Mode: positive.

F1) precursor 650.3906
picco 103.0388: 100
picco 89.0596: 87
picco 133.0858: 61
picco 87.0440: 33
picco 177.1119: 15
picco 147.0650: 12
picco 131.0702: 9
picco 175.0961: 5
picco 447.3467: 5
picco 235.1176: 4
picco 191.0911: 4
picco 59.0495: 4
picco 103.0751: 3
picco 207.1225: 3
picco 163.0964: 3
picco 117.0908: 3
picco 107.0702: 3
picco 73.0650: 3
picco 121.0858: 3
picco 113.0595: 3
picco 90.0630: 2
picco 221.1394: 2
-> Likely formula C28H56O15 ([M+NH4]+, ion C28H60NO15+). Confidence 0.93. Eluted at 184 s.
Annotated peaks: 59.0495: C3H7O+ | 87.0440: C4H7O2+ | 89.0596: C4H9O2+ | 103.0388: C4H7O3+ | 131.0702: C6H11O3+ | 147.0650: C6H11O4+ | 175.0961: C8H15O4+ | 177.1119: C8H17O4+ | 191.0911: C8H15O5+ | 235.1176: C10H19O6+

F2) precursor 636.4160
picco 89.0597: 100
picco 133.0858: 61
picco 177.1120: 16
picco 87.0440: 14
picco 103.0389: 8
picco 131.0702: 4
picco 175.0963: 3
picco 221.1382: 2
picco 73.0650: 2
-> Likely formula C28H58O14 ([M+NH4]+, ion C28H62NO14+). Class: Organooxygen compounds. Confidence 0.94. Eluted at 183 s.
Annotated peaks: 87.0440: C4H7O2+ | 89.0597: C4H9O2+ | 103.0389: C4H7O3+ | 131.0702: C6H11O3+ | 177.1120: C8H17O4+
Possible structures for C28H58O14 [M+NH4]+ (probability): CCOCCOCCOCCOCCOCCOCCOCCOCCOCCOCCOCCOCCOCCO 19% | OCCOCCOCCOCCOCCOCCOCCCCOCCOCCOCCOCCOCCOCCO (in silico) 13% | not listed 68%

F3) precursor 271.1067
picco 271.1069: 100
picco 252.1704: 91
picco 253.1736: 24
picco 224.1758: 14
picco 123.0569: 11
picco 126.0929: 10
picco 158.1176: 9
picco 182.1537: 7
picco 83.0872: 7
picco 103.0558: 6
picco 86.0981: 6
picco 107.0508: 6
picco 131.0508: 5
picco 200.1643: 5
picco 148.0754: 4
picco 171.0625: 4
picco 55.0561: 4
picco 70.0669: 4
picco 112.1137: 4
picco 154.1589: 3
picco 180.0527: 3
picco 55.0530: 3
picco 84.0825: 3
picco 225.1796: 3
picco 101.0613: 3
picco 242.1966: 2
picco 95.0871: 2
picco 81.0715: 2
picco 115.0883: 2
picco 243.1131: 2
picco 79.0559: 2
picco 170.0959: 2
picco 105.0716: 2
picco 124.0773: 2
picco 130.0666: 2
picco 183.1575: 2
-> No annotation. Eluted at 184 s.

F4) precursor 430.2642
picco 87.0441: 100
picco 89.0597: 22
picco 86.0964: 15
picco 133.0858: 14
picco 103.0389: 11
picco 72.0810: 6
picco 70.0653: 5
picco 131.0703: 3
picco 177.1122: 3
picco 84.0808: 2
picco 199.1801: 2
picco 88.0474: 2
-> Likely formula C18H36O10 ([M+NH4]+, ion C18H40NO10+). Confidence 0.97. Eluted at 179 s.
Annotated peaks: 87.0441: C4H7O2+ | 89.0597: C4H9O2+ | 103.0389: C4H7O3+
Possible structures for C18H36O10 [M+NH4]+ (probability): CC(=O)OCCOCCOCCOCCOCCOCCOCCOCCO (in silico) 19% | OCCOCCOCCOC=COCCOCCOCCOCCOCCO 4% | not listed 77%

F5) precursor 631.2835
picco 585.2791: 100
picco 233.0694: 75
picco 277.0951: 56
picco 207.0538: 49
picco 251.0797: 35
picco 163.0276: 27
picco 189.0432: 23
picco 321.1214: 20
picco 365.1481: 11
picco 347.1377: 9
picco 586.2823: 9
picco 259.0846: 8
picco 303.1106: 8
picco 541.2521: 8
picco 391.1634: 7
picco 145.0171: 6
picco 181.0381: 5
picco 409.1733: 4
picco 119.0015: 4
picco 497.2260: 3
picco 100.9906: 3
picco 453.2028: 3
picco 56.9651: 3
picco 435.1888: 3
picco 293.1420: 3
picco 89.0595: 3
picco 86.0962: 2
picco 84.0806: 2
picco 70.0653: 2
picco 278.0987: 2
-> Not annotated. Eluted at 178 s.

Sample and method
Species: Homo sapiens
Acquired on: Q Exactive
Study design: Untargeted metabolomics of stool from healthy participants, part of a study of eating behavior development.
Method: C18 RP-UHPLC, Q Exactive, positive mode
Material: stool
Clinical group: healthy
Extract: ethanol-water (9:1)
Study: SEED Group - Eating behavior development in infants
Tags: Metabolomics
Repository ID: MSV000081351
